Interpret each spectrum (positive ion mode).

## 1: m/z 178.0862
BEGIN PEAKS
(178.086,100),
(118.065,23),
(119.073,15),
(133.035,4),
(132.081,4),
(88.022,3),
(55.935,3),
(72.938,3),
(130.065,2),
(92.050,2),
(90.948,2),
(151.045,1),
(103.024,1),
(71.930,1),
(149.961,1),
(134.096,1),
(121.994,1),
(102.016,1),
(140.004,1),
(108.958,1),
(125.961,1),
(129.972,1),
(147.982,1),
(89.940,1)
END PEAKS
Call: Composition C10H12NO2+; not identified further. Class: Pyridines and derivatives. tR 57 s.
Candidates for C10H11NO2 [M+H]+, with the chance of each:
49% 5-pyridin-3-ylpent-4-enoic acid, O=C(O)CCC=Cc1cccnc1
51% none of these
Assigned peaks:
92.050 C6H6N+ (C4H6O2 lost)
118.065 C8H8N+ (C2H4O2 lost)
119.073 C8H9N+•
130.065 C9H8N+ (CH4O2 lost)
132.081 C9H10N+ (CH2O2 lost)
178.086 C10H12NO2+ precursor

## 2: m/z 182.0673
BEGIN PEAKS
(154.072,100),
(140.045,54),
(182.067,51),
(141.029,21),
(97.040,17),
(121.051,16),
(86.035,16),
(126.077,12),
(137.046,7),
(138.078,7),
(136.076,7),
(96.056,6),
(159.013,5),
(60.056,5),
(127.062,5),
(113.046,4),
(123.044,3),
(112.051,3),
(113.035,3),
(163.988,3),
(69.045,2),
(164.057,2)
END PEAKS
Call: Composition C6H8N5O2+; not identified further. tR 47 s.
Candidates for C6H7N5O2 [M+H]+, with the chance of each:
26% 2-amino-4a,5,7,8-tetrahydropteridine-4,6-dione, NC1=NC(=O)C2NC(=O)CNC2=N1
25% Nc1nc(=O)c2c(c(=O)[nH]1)NCN2
49% none of these
Assigned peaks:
96.056 C4H6N3+ (C2H2N2O2 lost)
97.040 C4H5N2O+ (C2H3N3O lost)
121.051 C5H5N4+ (CH3NO2 lost)
127.062 C4H7N4O+ (C2HNO lost)
137.046 C5H5N4O+ (CH3NO lost)
138.078 C5H8N5+ (CO2 lost)
140.045 C5H6N3O2+ (CH2N2 lost)
154.072 C5H8N5O+ (CO lost)
182.067 C6H8N5O2+ precursor

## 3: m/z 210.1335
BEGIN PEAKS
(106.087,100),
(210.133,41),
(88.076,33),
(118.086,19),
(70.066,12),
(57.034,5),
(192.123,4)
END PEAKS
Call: Composition C8H20NO5+; not identified further. Class: Organonitrogen compounds. tR 38 s.
Assigned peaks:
57.034 C3H5O+ (C5H15NO4 lost)
70.066 C4H8N+ (C4H12O5 lost)
88.076 C4H10NO+ (C4H10O4 lost)
106.087 C4H12NO2+ (C4H8O3 lost)
118.086 C5H12NO2+ (C3H8O3 lost)
192.123 C8H18NO4+ (H2O lost)
210.133 C8H20NO5+ precursor

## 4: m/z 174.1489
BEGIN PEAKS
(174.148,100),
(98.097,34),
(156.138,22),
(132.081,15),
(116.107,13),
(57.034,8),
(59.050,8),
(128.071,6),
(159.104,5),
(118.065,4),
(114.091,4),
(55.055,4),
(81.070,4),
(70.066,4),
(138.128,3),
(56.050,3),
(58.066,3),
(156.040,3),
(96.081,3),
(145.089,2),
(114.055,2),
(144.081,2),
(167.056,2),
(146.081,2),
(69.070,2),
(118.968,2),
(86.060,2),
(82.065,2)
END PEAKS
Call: Composition C9H20NO2+; not identified further. tR 47 s.
Candidates, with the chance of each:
30% Triisopropanolamine, CC(O)CN(CC(C)O)CC(C)O as [M+H-H2O]+
14% 1-(2,6-dimethylmorpholin-4-yl)propan-2-ol, CC(O)CN1CC(C)OC(C)C1 as [M+H]+
56% none of these
Assigned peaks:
55.055 C4H7+ (C5H13NO2 lost)
56.050 C3H6N+ (C6H14O2 lost)
57.034 C3H5O+ (C6H15NO lost)
58.066 C3H8N+ (C6H12O2 lost)
59.050 C3H7O+ (C6H13NO lost)
69.070 C5H9+ (C4H11NO2 lost)
70.066 C4H8N+ (C5H12O2 lost)
81.070 C6H9+ (C3H11NO2 lost)
82.065 C5H8N+ (C4H12O2 lost)
86.060 C4H8NO+ (C5H12O lost)
96.081 C6H10N+ (C3H10O2 lost)
98.097 C6H12N+ (C3H8O2 lost)
114.091 C6H12NO+ (C3H8O lost)
116.107 C6H14NO+ (C3H6O lost)
138.128 C9H16N+ (2 H2O lost)
156.138 C9H18NO+ (H2O lost)
174.148 C9H20NO2+ precursor

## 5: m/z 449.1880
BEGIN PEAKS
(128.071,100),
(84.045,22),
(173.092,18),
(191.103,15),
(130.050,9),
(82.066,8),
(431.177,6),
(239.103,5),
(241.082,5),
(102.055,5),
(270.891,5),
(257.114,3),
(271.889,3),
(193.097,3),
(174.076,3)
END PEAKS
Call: C17H29N4O10+; most likely C17H28N4O10 as [M+H]+. No structure assigned. Class: Carboxylic acids and derivatives. tR 49 s.
Candidates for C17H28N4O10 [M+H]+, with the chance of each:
11% NC(CCCC(NC(=O)CCC(NC(=O)C(N)CCC(=O)O)C(=O)O)C(=O)O)C(=O)O (in silico)
7% NC(CCCC(NC(=O)CCC(NC(=O)CCC(N)C(=O)O)C(=O)O)C(=O)O)C(=O)O (in silico)
82% none of these
Assigned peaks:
82.066 C5H8N+
84.045 C4H6NO+
102.055 C4H8NO2+
128.071 C6H10NO2+
130.050 C5H8NO3+
173.092 C7H13N2O3+
191.103 C7H15N2O4+
239.103 C11H15N2O4+
241.082 C10H13N2O5+
431.177 C17H27N4O9+ (H2O lost)

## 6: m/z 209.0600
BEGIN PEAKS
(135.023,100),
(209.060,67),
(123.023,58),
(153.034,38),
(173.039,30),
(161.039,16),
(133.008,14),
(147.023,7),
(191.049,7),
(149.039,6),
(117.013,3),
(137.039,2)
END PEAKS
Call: The ion is best explained as C14H9O2+. tR 27 s.

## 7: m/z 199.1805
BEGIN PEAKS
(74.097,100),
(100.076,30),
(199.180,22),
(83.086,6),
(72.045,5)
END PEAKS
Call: C11H23N2O+; most likely C11H22N2O as [M+H]+. No structure assigned. Class: Organic carbonic acids and derivatives. tR 29 s.
Candidates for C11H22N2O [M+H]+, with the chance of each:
20% 3-cyclohexyl-1,1-diethylurea, CCN(CC)C(=O)NC1CCCCC1
80% none of these
Assigned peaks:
72.045 C3H6NO+ (C8H17N lost)
74.097 C4H12N+ (C7H11NO lost)
83.086 C6H11+ (C5H12N2O lost)
100.076 C5H10NO+ (C6H13N lost)
199.180 C11H23N2O+ precursor

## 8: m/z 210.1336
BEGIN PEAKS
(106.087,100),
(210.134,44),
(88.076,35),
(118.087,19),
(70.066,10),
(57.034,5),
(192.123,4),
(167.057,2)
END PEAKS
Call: Composition C8H20NO5+; not identified further. tR 49 s.
Assigned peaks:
57.034 C3H5O+ (C5H15NO4 lost)
70.066 C4H8N+ (C4H12O5 lost)
88.076 C4H10NO+ (C4H10O4 lost)
106.087 C4H12NO2+ (C4H8O3 lost)
118.087 C5H12NO2+ (C3H8O3 lost)
192.123 C8H18NO4+ (H2O lost)
210.134 C8H20NO5+ precursor

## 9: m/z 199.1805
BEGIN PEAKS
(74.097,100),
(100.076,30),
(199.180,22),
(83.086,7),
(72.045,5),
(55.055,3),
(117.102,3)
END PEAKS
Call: C11H23N2O+; most likely C11H22N2O as [M+H]+. No structure assigned. tR 23 s.
Candidates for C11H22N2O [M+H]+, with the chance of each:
20% 3-cyclohexyl-1,1-diethylurea, CCN(CC)C(=O)NC1CCCCC1
80% none of these
Assigned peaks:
72.045 C3H6NO+ (C8H17N lost)
74.097 C4H12N+ (C7H11NO lost)
83.086 C6H11+ (C5H12N2O lost)
100.076 C5H10NO+ (C6H13N lost)
199.180 C11H23N2O+ precursor

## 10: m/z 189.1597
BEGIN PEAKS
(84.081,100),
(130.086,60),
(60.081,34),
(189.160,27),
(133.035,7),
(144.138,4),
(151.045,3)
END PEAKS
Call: Composition C9H21N2O2+; not identified further. tR 37 s.
Assigned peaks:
60.081 C3H10N+ (C6H11NO2 lost)
84.081 C5H10N+ (C4H11NO2 lost)
130.086 C6H12NO2+ (C3H9N lost)
189.160 C9H21N2O2+ precursor

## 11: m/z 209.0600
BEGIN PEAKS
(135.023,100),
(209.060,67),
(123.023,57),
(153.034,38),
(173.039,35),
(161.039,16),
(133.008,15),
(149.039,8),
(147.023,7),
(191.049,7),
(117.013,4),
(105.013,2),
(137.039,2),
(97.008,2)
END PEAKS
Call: Formula only (level 4): ion C14H9O2+; adduct uncertain. tR 32 s.

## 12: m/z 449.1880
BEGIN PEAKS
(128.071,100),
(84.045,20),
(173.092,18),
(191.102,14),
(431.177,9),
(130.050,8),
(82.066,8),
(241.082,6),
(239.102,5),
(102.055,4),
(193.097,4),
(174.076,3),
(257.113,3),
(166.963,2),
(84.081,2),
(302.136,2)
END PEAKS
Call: C17H29N4O10+; most likely C17H28N4O10 as [M+H]+. No structure assigned. tR 38 s.
Candidates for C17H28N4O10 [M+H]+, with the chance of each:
11% NC(CCCC(NC(=O)CCC(NC(=O)C(N)CCC(=O)O)C(=O)O)C(=O)O)C(=O)O (in silico)
7% NC(CCCC(NC(=O)CCC(NC(=O)CCC(N)C(=O)O)C(=O)O)C(=O)O)C(=O)O (in silico)
82% none of these
Assigned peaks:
82.066 C5H8N+
84.045 C4H6NO+
102.055 C4H8NO2+
128.071 C6H10NO2+
130.050 C5H8NO3+
173.092 C7H13N2O3+
191.102 C7H15N2O4+
239.102 C11H15N2O4+
241.082 C10H13N2O5+

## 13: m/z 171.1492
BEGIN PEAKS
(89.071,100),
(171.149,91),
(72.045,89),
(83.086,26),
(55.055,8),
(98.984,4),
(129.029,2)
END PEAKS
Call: C9H19N2O+; most likely C9H18N2O as [M+H]+. No structure assigned. tR 50 s.
Candidates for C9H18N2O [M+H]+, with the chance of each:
28% 3-Cyclohexyl-1,1-dimethylurea, CN(C)C(=O)NC1CCCCC1
72% none of these
Assigned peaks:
55.055 C4H7+ (C5H12N2O lost)
72.045 C3H6NO+ (C6H13N lost)
83.086 C6H11+ (C3H8N2O lost)
89.071 C3H9N2O+ (C6H10 lost)
171.149 C9H19N2O+ precursor

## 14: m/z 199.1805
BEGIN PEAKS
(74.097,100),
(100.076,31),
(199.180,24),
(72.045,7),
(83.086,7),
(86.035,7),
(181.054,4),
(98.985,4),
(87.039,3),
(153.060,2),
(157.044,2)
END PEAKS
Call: C11H23N2O+; most likely C11H22N2O as [M+H]+. No structure assigned. tR 54 s.
Candidates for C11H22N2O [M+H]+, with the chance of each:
20% 3-cyclohexyl-1,1-diethylurea, CCN(CC)C(=O)NC1CCCCC1
80% none of these
Assigned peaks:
72.045 C3H6NO+ (C8H17N lost)
74.097 C4H12N+ (C7H11NO lost)
83.086 C6H11+ (C5H12N2O lost)
100.076 C5H10NO+ (C6H13N lost)
199.180 C11H23N2O+ precursor

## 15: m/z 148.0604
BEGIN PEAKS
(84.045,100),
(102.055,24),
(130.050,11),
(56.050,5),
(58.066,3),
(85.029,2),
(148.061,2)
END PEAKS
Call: Putatively glutamic acid (C5H9NO4, [M+H]+): NC(CCC(=O)O)C(=O)O Isomers are not excluded. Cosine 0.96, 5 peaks. tR 48 s.
Assigned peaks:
56.050 C3H6N+ (C2H4O4 lost)
84.045 C4H6NO+ (CH2O2 + H2O lost)
85.029 C4H5O2+ (CH5NO2 lost)
102.055 C4H8NO2+ (CH2O2 lost)
130.050 C5H8NO3+ (H2O lost)
148.061 C5H10NO4+ precursor

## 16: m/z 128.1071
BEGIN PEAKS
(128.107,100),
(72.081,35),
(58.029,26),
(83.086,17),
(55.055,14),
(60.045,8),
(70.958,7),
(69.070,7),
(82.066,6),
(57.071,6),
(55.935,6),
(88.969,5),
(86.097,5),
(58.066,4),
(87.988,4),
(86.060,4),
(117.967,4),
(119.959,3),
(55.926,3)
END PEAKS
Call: Composition C7H14NO+; not identified further. tR 27 s.
Assigned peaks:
55.055 C4H7+ (C3H7NO lost)
57.071 C4H9+ (C3H5NO lost)
58.029 C2H4NO+ (C5H10 lost)
58.066 C3H8N+ (C4H6O lost)
60.045 C2H6NO+ (C5H8 lost)
69.070 C5H9+ (C2H5NO lost)
72.081 C4H10N+ (C3H4O lost)
82.066 C5H8N+ (C2H6O lost)
83.086 C6H11+ (CH3NO lost)
86.060 C4H8NO+ (C3H6 lost)
86.097 C5H12N+ (C2H2O lost)
128.107 C7H14NO+ precursor

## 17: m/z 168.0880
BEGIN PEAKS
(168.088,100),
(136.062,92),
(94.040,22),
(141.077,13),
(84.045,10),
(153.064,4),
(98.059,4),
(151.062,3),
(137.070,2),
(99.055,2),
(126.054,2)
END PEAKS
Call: C6H10N5O+; most likely C6H9N5O as [M+H]+. No structure assigned. tR 47 s.
Candidates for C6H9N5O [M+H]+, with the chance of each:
23% 6-methoxy-5,7-dihydro-4H-purin-2-amine, COC1=NC(N)=NC2N=CNC12
7% 4-methoxy-8-methylidene-1H-1,3,5,7-tetrazocin-2-amine, C=C1N=CN=C(OC)N=C(N)N1
3% 6-methoxy-1,4-dihydropyrrolo[2,3-d]imidazole-2,5-diamine, COc1c(N)[nH]c2nc(N)[nH]c12
67% none of these
Assigned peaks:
84.045 C4H6NO+ (C2H4N4 lost)
94.040 C4H4N3+ (C2H6N2O lost)
136.062 C5H6N5+ (CH4O lost)
141.077 C5H9N4O+ (HCN lost)
168.088 C6H10N5O+ precursor

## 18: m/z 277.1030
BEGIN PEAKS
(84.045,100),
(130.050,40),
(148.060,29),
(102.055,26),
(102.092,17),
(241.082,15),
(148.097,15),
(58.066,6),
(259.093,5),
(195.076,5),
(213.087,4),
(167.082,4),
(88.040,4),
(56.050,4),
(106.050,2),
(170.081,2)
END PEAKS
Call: C10H17N2O7+; most likely C10H16N2O7 as [M+H]+. No structure assigned. tR 51 s.
Candidates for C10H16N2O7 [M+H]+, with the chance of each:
63% Glu-glu, NC(CCC(=O)O)C(=O)NC(CCC(=O)O)C(=O)O
7% .gamma.-Glutamyl-L-glutamic Acid, NC(CCC(=O)NC(CCC(=O)O)C(=O)O)C(=O)O
30% none of these
Assigned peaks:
58.066 C3H8N+
84.045 C4H6NO+ (C6H11NO6 lost)
102.055 C4H8NO2+ (C6H9NO5 lost)
102.092 C5H12NO+ (C5H5NO6 lost)
130.050 C5H8NO3+ (C5H9NO4 lost)
148.060 C5H10NO4+ (C5H7NO3 lost)
148.097 C6H14NO3+ (C4H3NO4 lost)
195.076 C9H11N2O3+ (CH6O4 lost)
241.082 C10H13N2O5+ (2 H2O lost)
259.093 C10H15N2O6+ (H2O lost)

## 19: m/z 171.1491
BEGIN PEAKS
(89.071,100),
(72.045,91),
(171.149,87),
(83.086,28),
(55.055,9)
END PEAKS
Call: C9H19N2O+; most likely C9H18N2O as [M+H]+. No structure assigned. tR 30 s.
Candidates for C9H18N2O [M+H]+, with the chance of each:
28% 3-Cyclohexyl-1,1-dimethylurea, CN(C)C(=O)NC1CCCCC1
72% none of these
Assigned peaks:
55.055 C4H7+ (C5H12N2O lost)
72.045 C3H6NO+ (C6H13N lost)
83.086 C6H11+ (C3H8N2O lost)
89.071 C3H9N2O+ (C6H10 lost)
171.149 C9H19N2O+ precursor

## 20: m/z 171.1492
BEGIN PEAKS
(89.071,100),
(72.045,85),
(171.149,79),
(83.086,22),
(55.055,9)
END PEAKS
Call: C9H19N2O+; most likely C9H18N2O as [M+H]+. No structure assigned. tR 25 s.
Candidates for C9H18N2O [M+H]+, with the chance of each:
28% 3-Cyclohexyl-1,1-dimethylurea, CN(C)C(=O)NC1CCCCC1
72% none of these
Assigned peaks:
55.055 C4H7+ (C5H12N2O lost)
72.045 C3H6NO+ (C6H13N lost)
83.086 C6H11+ (C3H8N2O lost)
89.071 C3H9N2O+ (C6H10 lost)
171.149 C9H19N2O+ precursor

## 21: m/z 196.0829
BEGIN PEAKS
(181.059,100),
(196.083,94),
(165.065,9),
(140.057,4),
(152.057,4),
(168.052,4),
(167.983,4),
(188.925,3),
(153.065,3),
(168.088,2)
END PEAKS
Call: Tentative composition C7H10N5O2+. tR 53 s.
Assigned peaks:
181.059 C6H7N5O2+•
196.083 C7H10N5O2+ precursor

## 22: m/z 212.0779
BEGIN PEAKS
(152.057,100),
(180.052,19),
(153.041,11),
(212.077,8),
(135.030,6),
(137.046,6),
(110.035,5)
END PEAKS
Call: C7H10N5O3+; most likely C7H9N5O3 as [M+H]+. No structure assigned. tR 51 s.
Assigned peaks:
110.035 C4H4N3O+ (C3H6N2O2 lost)
135.030 C5H3N4O+ (C2H7NO2 lost)
137.046 C5H5N4O+ (C2H5NO2 lost)
152.057 C5H6N5O+ (C2H4O2 lost)
153.041 C5H5N4O2+ (C2H5NO lost)
180.052 C6H6N5O2+ (CH4O lost)
212.077 C7H10N5O3+ precursor

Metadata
Organism or sample type: Synechococcus elongatus
Acquired on: Q Exactive HF
Preparation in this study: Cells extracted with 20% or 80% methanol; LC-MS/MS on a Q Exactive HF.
Genotype: wild type
Strain: PCC 7942
Extract: 80% methanol
Title: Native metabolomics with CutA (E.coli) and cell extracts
